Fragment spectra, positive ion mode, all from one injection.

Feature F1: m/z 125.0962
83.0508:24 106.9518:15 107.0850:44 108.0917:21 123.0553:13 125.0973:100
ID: C8H13O+; most likely C8H12O as [M+H]+. No structure assigned. (p = 0.84). RT = 83 s.
Chance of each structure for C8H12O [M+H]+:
  2,3-Dimethyl-2-cyclohexen-1-one, CC1=C(C)C(=O)CCC1 (8%)
  3,4,4-Trimethyl-2-cyclopenten-1-one, CC1=CC(=O)CC1(C)C (5%)
  4-propan-2-ylcyclopent-2-en-1-one, CC(C)C1C=CC(=O)C1 (5%)
  not listed (82%)
Assigned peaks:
  m/z 83.0508 C5H7O+ (loss of C3H6)
  m/z 107.0850 C8H11+ (loss of H2O)
  m/z 125.0973 C8H13O+ precursor

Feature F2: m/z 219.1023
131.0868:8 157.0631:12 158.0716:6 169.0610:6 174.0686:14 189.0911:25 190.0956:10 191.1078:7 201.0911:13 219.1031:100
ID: Composition C13H15O3+; not identified further. (p = 0.97). RT = 164 s.
Chance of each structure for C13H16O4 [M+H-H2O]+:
  CC(=O)c1ccc2c(c1)C(O)C(C(C)(C)O)O2 (11%)
  not listed (89%)
Assigned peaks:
  m/z 131.0868 C10H11+ (loss of C3H4O3)
  m/z 157.0631 C11H9O+ (loss of C2H6O2)
  m/z 189.0911 C12H13O2+ (loss of CH2O)
  m/z 191.1078 C12H15O2+ (loss of CO)
  m/z 201.0911 C13H13O2+ (loss of H2O)
  m/z 219.1031 C13H15O3+ precursor

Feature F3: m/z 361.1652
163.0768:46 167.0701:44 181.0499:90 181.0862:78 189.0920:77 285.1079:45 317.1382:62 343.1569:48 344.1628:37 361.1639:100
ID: Composition C20H25O6+; not identified further. (p = 0.98). RT = 176 s.
Assigned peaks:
  m/z 163.0768 C10H11O2+
  m/z 167.0701 C9H11O3+
  m/z 181.0499 C9H9O4+
  m/z 181.0862 C10H13O3+
  m/z 189.0920 C12H13O2+
  m/z 317.1382 C18H21O5+ (loss of C2H4O)
  m/z 343.1569 C20H23O5+ (loss of H2O)

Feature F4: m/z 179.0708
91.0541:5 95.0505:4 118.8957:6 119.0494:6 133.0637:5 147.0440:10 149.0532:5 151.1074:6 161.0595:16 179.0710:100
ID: Composition C10H11O3+; not identified further. (p = 0.99). RT = 181 s.
Assigned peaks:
  m/z 91.0541 C7H7+ (loss of C3H4O3)
  m/z 95.0505 C6H7O+ (loss of C4H4O2)
  m/z 119.0494 C8H7O+ (loss of C2H4O2)
  m/z 133.0637 C9H9O+ (loss of CH2O2)
  m/z 147.0440 C9H7O2+ (loss of CH4O)
  m/z 161.0595 C10H9O2+ (loss of H2O)
  m/z 179.0710 C10H11O3+ precursor

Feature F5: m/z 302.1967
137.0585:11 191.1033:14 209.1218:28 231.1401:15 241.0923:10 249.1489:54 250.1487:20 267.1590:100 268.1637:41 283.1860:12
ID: Composition C15H28NO5+; not identified further. (p = 0.93). RT = 191 s.
Assigned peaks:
  m/z 137.0585 C8H9O2+
  m/z 231.1401 C15H19O2+ (loss of H9NO3)
  m/z 249.1489 C15H21O3+ (loss of 2 H2O + NH3)
  m/z 267.1590 C15H23O4+ (loss of H2O + NH3)

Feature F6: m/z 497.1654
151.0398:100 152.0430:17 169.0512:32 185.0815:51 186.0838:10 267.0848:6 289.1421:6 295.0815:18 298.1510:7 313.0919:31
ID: C23H29O12+; most likely C23H28O12 as [M+H]+. No structure assigned. Class: Tannins. (p = 0.94). RT = 199 s.
Chance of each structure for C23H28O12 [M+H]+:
  COc1cc(C(=O)OCC2OC(Oc3cc(OC)c(OC)c(OC)c3)C(O)C(O)C2O)ccc1O (52%)
  not listed (48%)
Assigned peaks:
  m/z 151.0398 C8H7O3+
  m/z 169.0512 C8H9O4+
  m/z 185.0815 C9H13O4+
  m/z 267.0848 C13H15O6+
  m/z 289.1421 C17H21O4+
  m/z 295.0815 C14H15O7+
  m/z 313.0919 C14H17O8+

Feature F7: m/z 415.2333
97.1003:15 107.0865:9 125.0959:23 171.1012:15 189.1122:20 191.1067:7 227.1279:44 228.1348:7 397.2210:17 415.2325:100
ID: Composition C21H35O8+; not identified further. May be an in-source fragment. (p = 0.96). RT = 260 s.
Assigned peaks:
  m/z 97.1003 C7H13+
  m/z 107.0865 C8H11+
  m/z 125.0959 C8H13O+
  m/z 171.1012 C9H15O3+
  m/z 189.1122 C9H17O4+
  m/z 191.1067 C12H15O2+
  m/z 227.1279 C12H19O4+
  m/z 397.2210 C21H33O7+ (loss of H2O)
  m/z 415.2325 C21H35O8+ precursor

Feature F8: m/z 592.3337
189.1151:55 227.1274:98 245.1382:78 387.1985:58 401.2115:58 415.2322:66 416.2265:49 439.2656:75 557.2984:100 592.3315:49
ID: Composition C28H50NO12+; not identified further. This ion alone may not settle the call. (p = 0.93). RT = 293 s.
Assigned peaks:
  m/z 227.1274 C12H19O4+
  m/z 245.1382 C12H21O5+
  m/z 387.1985 C19H31O8+
  m/z 415.2322 C21H35O8+
  m/z 416.2265 C20H34NO8+
  m/z 439.2656 C24H39O7+
  m/z 557.2984 C28H45O11+ (loss of H2O + NH3)
  m/z 592.3315 C28H50NO12+ precursor

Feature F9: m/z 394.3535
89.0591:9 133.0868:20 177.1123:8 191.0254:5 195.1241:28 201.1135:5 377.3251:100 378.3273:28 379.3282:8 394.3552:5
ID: C21H48NO5+; most likely C21H44O5 as [M+NH4]+. No structure assigned. Class: Organooxygen compounds. (p = 0.94). RT = 409 s.
Chance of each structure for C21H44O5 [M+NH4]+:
  2-[2-[2-(2-tridecoxyethoxy)ethoxy]ethoxy]ethanol, CCCCCCCCCCCCCOCCOCCOCCOCCO (24%)
  2-[2-[2-[2-(11-methyldodecoxy)ethoxy]ethoxy]ethoxy]ethanol, CC(C)CCCCCCCCCCOCCOCCOCCOCCO (10%)
  CCCCCCCCCC(C)CCOCCOCCOCCOCCO (in silico) (3%)
  not listed (63%)
Assigned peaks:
  m/z 195.1241 C8H19O5+
  m/z 377.3251 C21H45O5+ (loss of NH3)
  m/z 394.3552 C21H48NO5+ precursor

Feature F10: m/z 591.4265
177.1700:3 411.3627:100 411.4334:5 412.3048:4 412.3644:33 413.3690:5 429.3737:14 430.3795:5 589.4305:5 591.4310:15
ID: C35H59O7+; most likely C35H58O7 as [M+H]+. No structure assigned. (p = 0.90). RT = 435 s.
Chance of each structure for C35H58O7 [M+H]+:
  CCC(CCC(C)C1CCC2C3C(=O)C=C4CC(OC5OC(CO)C(O)C(O)C5O)CCC4(C)C3CCC12C)C(C)C (47%)
  not listed (53%)
Assigned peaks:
  m/z 411.3627 C29H47O+
  m/z 429.3737 C29H49O2+
  m/z 591.4310 C35H59O7+ precursor

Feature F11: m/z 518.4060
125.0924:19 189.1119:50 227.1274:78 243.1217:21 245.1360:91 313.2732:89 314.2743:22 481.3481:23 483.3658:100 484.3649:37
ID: Composition C28H56NO7+; not identified further. Class: Glycerolipids. (p = 1.00). RT = 467 s.
Assigned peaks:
  m/z 189.1119 C9H17O4+
  m/z 227.1274 C12H19O4+
  m/z 243.1217 C12H19O5+
  m/z 245.1360 C12H21O5+
  m/z 313.2732 C19H37O3+
  m/z 483.3658 C28H51O6+ (loss of H2O + NH3)
  m/z 484.3649 C27H50NO6+ (loss of CH6O)

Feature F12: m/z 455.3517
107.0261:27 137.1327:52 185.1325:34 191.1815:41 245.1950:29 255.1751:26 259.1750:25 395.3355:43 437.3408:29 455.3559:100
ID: Composition C30H47O3+; not identified further. (p = 0.97). RT = 473 s.
Chance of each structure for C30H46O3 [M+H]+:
  Seocalcitol, C=C1C(=CC=C2CCCC3(C)C2CCC3C(C)C=CC=CC(O)(CC)CC)CC(O)CC1O (13%)
  Ganoderic Acid Y, CC(=CCCC(C)C1CCC2(C)C3=CCC4C(C)(CCC(O)C4(C)C)C3=CCC12C)C(=O)O (6%)
  not listed (81%)
Assigned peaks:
  m/z 137.1327 C10H17+
  m/z 185.1325 C14H17+
  m/z 191.1815 C14H23+
  m/z 255.1751 C18H23O+
  m/z 395.3355 C28H43O+ (loss of C2H4O2)
  m/z 437.3408 C30H45O2+ (loss of H2O)
  m/z 455.3559 C30H47O3+ precursor

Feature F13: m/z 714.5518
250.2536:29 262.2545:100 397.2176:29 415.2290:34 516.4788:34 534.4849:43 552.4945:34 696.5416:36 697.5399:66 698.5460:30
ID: Composition C40H76NO9+; not identified further. Class: Sphingolipids. (p = 0.90). RT = 514 s.
Assigned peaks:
  m/z 250.2536 C17H32N+
  m/z 262.2545 C18H32N+
  m/z 415.2290 C21H35O8+
  m/z 516.4788 C34H62NO2+
  m/z 534.4849 C34H64NO3+
  m/z 552.4945 C34H66NO4+
  m/z 696.5416 C40H74NO8+ (loss of H2O)

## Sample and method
Mass spectrometer: maXis
Method: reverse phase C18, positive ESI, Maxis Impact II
Run type: blank
Dataset: Lululemon clothes study
Keywords: clothes, beauty
